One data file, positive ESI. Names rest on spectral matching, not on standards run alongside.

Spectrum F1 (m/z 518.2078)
strong (>30%): 85.029 [C4H5O2+] 129.055 [C6H9O3+] 147.065 [C6H11O4+] 193.070 [C7H13O6+]
medium (5-30%): 71.050 [C4H7O+] 111.044 [C6H7O2+] 157.049 [C7H9O4+] 285.096
weak (<5%): 83.050 139.039 158.861 239.095 271.002 339.127
-> Ion C19H36NO15+, likely [M+NH4]+ of C19H32O15; structure open. Likely class: Organooxygen compounds. RT 133 s.

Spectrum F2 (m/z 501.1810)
strong (>30%): 85.029 [C4H5O2+] 129.055 [C6H9O3+] 147.065 [C6H11O4+] 193.071 [C7H13O6+]
medium (5-30%): 71.050 [C4H7O+] 83.050 [C5H7O+] 95.050 [C6H7O+] 111.044 [C6H7O2+] 139.039 [C7H7O3+] 157.049 [C7H9O4+] 285.097
weak (<5%): 75.045 [C3H7O2+] 175.060 338.206
-> Ion C19H33O15+, likely [M+H]+ of C19H32O15; structure open. Likely class: Organooxygen compounds. RT 133 s.

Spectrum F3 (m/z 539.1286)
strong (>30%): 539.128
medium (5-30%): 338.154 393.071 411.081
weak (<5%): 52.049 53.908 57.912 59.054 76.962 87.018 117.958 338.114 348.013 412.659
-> Not annotated. RT 133 s.

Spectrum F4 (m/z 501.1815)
strong (>30%): 85.029 [C4H5O2+] 129.055 [C6H9O3+] 147.065 [C6H11O4+] 193.071 [C7H13O6+]
medium (5-30%): 71.050 [C4H7O+] 111.044 [C6H7O2+] 137.060 [C8H9O2+] 157.050 [C7H9O4+] 277.182 285.096 339.106 [C16H19O8+] 347.098 369.049 370.044
-> Ion C19H33O15+, likely [M+H]+ of C19H32O15; structure open. Likely class: Organooxygen compounds. RT 134 s.

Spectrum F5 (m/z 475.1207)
strong (>30%): 475.120 [C21H24NaO11+ precursor]
medium (5-30%): 185.041 [C6H10NaO5+] 295.057 [C15H12NaO5+] 339.068 [C13H16NaO9+] 457.110 [C21H22NaO10+]
weak (<5%): 61.039 108.035 313.066 [C15H14NaO6+] 338.047
-> Ion C21H24NaO11+, likely [M+Na]+ of C21H24O11; structure open. RT 211 s.

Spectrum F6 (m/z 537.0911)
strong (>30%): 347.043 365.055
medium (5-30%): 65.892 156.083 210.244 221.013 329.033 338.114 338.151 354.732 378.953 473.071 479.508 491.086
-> Not annotated. RT 211 s.

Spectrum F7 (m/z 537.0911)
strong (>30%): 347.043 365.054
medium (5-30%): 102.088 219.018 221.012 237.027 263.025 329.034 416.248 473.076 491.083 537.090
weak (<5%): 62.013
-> No confident match or formula. RT 212 s.

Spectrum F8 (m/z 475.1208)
strong (>30%): 475.121 [C21H24NaO11+ precursor]
medium (5-30%): 295.057 [C15H12NaO5+] 339.068 [C13H16NaO9+] 457.109 [C21H22NaO10+]
weak (<5%): 56.970 82.874 117.122 185.042 [C6H10NaO5+] 338.117 341.865
-> Ion C21H24NaO11+, likely [M+Na]+ of C21H24O11; structure open. RT 212 s.

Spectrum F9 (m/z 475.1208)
strong (>30%): 475.121 [C21H24NaO11+ precursor]
medium (5-30%): 295.057 [C15H12NaO5+] 338.094 339.067 [C13H16NaO9+] 457.112 [C21H22NaO10+]
weak (<5%): 50.978 64.952 91.887 185.041 [C6H10NaO5+] 428.878
-> Ion C21H24NaO11+, likely [M+Na]+ of C21H24O11; structure open. RT 213 s.

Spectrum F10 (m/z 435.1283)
strong (>30%): 273.075 [C15H13O5+]
medium (5-30%): 123.044 [C7H7O2+] 147.044 [C9H7O2+] 163.039 [C9H7O3+] 165.054 [C9H9O3+] 205.049 [C11H9O4+] 265.070 [C13H13O6+] 283.081 [C13H15O7+] 285.075 [C16H13O5+] 297.075 [C17H13O5+] 315.087 [C17H15O6+] 338.126 417.118 [C21H21O9+] 435.128 [C21H23O10+ precursor]
-> Ion formula C21H23O10+; adduct and structure open. Likely class: Flavonoids. RT 223 s.

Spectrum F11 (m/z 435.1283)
strong (>30%): 273.075 [C15H13O5+]
medium (5-30%): 123.044 [C7H7O2+] 147.044 [C9H7O2+] 163.039 [C9H7O3+] 165.054 [C9H9O3+] 189.055 [C11H9O3+] 205.049 [C11H9O4+] 247.059 [C13H11O5+] 265.070 [C13H13O6+] 283.081 [C13H15O7+] 285.075 [C16H13O5+] 315.087 [C17H15O6+] 417.117 [C21H21O9+] 435.124 [C21H23O10+ precursor]
-> Ion formula C21H23O10+; adduct and structure open. Likely class: Flavonoids. RT 225 s.

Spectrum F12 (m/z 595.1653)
strong (>30%): 325.069 [C18H13O6+] 337.071 [C19H13O6+] 355.080 [C19H15O7+] 379.081 391.080 409.092 421.091 427.102 [C22H19O9+] 439.103 457.112 [C23H21O10+] 481.112 [C25H21O10+]
medium (5-30%): 349.070 403.079 523.122 [C27H23O11+]
-> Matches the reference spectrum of Vicenin 2. Formula C27H30O15, ion [M+H]+, structure O=c1cc(-c2ccc(O)cc2)oc2c(C3OC(CO)C(O)C(O)C3O)c(O)c(C3OC(CO)C(O)C(O)C3O)c(O)c12. Belongs to Flavonoids. RT 227 s.

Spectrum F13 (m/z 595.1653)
strong (>30%): 325.070 [C18H13O6+] 337.070 [C19H13O6+] 355.080 [C19H15O7+] 379.081 391.080 403.081 409.091 421.091 427.102 [C22H19O9+] 439.102 457.113 [C23H21O10+] 481.112 [C25H21O10+]
medium (5-30%): 523.123 [C27H23O11+] 541.134 [C27H25O12+]
-> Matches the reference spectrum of Vicenin 2. Formula C27H30O15, ion [M+H]+, structure O=c1cc(-c2ccc(O)cc2)oc2c(C3OC(CO)C(O)C(O)C3O)c(O)c(C3OC(CO)C(O)C(O)C3O)c(O)c12. Compound class: Phenylpropanoids and polyketides > Flavonoids. RT 228 s.

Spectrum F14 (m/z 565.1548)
strong (>30%): 325.070 [C18H13O6+] 379.080 391.081 409.091 427.102 [C22H19O9+] 511.123 [C26H23O11+]
medium (5-30%): 337.070 [C19H13O6+] 349.072 361.070 475.105 481.113 [C25H21O10+] 493.113 [C26H21O10+] 499.122 [C25H23O11+] 529.134 [C26H25O12+]
-> Level 2: Isoschaftoside | C26H28O14 | [M+H]+ | O=c1cc(-c2ccc(O)cc2)oc2c(C3OC(CO)C(O)C(O)C3O)c(O)c(C3OCC(O)C(O)C3O)c(O)c12 Ambiguous: Schaftoside (O=c1cc(-c2ccc(O)cc2)oc2c(C3OCC(O)C(O)C3O)c(O)c(C3OC(CO)C(O)C(O)C3O)c(O)c12) fits too. (Phenylpropanoids and polyketides > Flavonoids). RT 237 s.

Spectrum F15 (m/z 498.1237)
strong (>30%): 137.023 [C7H5O3+] 151.039 [C8H7O3+]
medium (5-30%): 169.049 [C8H9O4+] 287.054 [C15H11O6+]
weak (<5%): 68.058 73.058 112.863 155.034 [C7H7O4+] 363.291 373.001 470.740
-> Ion C21H24NO13+, likely [M+NH4]+ of C21H20O13; structure open. RT 238 s.

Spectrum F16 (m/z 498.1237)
strong (>30%): 137.023 [C7H5O3+] 151.039 [C8H7O3+]
medium (5-30%): 169.050 [C8H9O4+] 287.055 [C15H11O6+]
weak (<5%): 155.034 193.050 338.119 338.160
-> Ion C21H24NO13+, likely [M+NH4]+ of C21H20O13; structure open. RT 240 s.

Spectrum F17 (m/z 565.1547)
strong (>30%): 325.070 [C18H13O6+] 379.081 391.080 409.091 427.102 [C22H19O9+] 481.113 [C25H21O10+] 511.122 [C26H23O11+]
medium (5-30%): 307.060 [C18H11O5+] 337.070 [C19H13O6+] 349.070 433.093 [C24H17O8+] 493.113 [C26H21O10+] 499.122 [C25H23O11+] 529.134 [C26H25O12+]
-> Level 2: Isoschaftoside | C26H28O14 | [M+H]+ | c1cc(-c2cc(=O)c3c(O)c(C4OCC(O)C(O)C4O)c(O)c(C4OC(CO)C(O)C(O)C4O)c3o2)ccc1O Alternative with the same formula: Schaftoside (O=c1cc(-c2ccc(O)cc2)oc2c(C3OCC(O)C(O)C3O)c(O)c(C3OC(CO)C(O)C(O)C3O)c(O)c12). Class: Phenylpropanoids and polyketides > Flavonoids. RT 242 s.

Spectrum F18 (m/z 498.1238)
strong (>30%): 137.023 [C7H5O3+] 151.039 [C8H7O3+]
medium (5-30%): 169.050 [C8H9O4+] 287.054 [C15H11O6+]
weak (<5%): 155.034 338.881 394.470
-> Ion C21H24NO13+, likely [M+NH4]+ of C21H20O13; structure open. RT 243 s.

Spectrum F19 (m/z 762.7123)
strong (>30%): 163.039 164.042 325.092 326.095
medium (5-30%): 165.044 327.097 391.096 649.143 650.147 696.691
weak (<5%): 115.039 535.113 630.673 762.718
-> Unknown. RT 245 s.

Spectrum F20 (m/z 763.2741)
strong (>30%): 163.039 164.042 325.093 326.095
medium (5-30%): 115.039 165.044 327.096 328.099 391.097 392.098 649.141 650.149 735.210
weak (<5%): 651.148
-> No annotation. RT 245 s.

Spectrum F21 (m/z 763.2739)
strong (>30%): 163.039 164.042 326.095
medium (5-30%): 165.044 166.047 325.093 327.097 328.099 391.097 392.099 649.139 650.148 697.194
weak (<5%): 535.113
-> Unknown. RT 247 s.

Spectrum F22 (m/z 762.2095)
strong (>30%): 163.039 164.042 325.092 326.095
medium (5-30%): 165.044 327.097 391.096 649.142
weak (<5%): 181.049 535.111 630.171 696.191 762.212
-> Unassigned. RT 247 s.

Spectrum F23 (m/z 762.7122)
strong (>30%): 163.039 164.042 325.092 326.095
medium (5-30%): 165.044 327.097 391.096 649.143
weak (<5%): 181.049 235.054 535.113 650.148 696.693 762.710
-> No confident match or formula. RT 247 s.

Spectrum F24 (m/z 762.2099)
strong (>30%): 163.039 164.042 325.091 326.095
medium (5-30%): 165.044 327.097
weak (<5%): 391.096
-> No confident match or formula. RT 248 s.

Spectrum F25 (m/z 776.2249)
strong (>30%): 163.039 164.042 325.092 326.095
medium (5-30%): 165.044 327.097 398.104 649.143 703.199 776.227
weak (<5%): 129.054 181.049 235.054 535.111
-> No annotation. RT 249 s.

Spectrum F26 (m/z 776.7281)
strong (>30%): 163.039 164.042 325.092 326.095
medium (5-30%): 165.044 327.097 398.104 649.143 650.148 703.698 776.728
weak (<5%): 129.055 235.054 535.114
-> Unassigned. RT 249 s.

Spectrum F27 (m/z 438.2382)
strong (>30%): 204.102 [C12H14NO2+] 292.201 [C16H26N3O2+] 438.238 [C25H32N3O4+ precursor]
medium (5-30%): 147.044 [C9H7O2+] 218.117 275.175 [C16H23N2O2+]
weak (<5%): 72.081 [C4H10N+] 129.138 [C7H17N2+] 221.128 [C12H17N2O2+] 235.144 420.226 [C25H30N3O3+] 421.213 [C25H29N2O4+]
-> Formula C25H31N3O4, ion [M+H]+. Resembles Dicoumaroyl Spermidine (c1cc(O)ccc1C=CC(=O)NCCCNCCCCNC(=O)C=Cc1ccc(O)cc1) but not peak for peak; possibly an isomer. Class: Benzenoids > Benzene and substituted derivatives. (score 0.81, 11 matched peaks). RT 250 s.

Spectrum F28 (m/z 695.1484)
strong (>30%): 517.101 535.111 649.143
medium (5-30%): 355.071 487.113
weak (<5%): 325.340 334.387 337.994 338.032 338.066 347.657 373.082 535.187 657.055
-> Unknown. RT 254 s.

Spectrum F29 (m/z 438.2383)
strong (>30%): 147.044 [C9H7O2+] 204.102 [C12H14NO2+] 292.202 [C16H26N3O2+] 438.238 [C25H32N3O4+ precursor]
medium (5-30%): 72.081 [C4H10N+] 203.118 [C12H15N2O+] 218.117 [C13H16NO2+] 221.128 [C12H17N2O2+] 274.191 [C16H24N3O+] 275.175 [C16H23N2O2+] 421.212 [C25H29N2O4+]
weak (<5%): 172.144 318.180
-> Ion formula C25H32N3O4+; adduct and structure open. RT 255 s.

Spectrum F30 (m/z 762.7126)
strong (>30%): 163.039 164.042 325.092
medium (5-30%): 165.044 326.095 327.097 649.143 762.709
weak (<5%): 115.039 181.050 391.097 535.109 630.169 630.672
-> Not annotated. RT 256 s.

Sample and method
Organism or sample type: Nematanthus
MS platform: Orbitrap Fusion
Material: flower
Setting: botanical garden, adult live plants
Data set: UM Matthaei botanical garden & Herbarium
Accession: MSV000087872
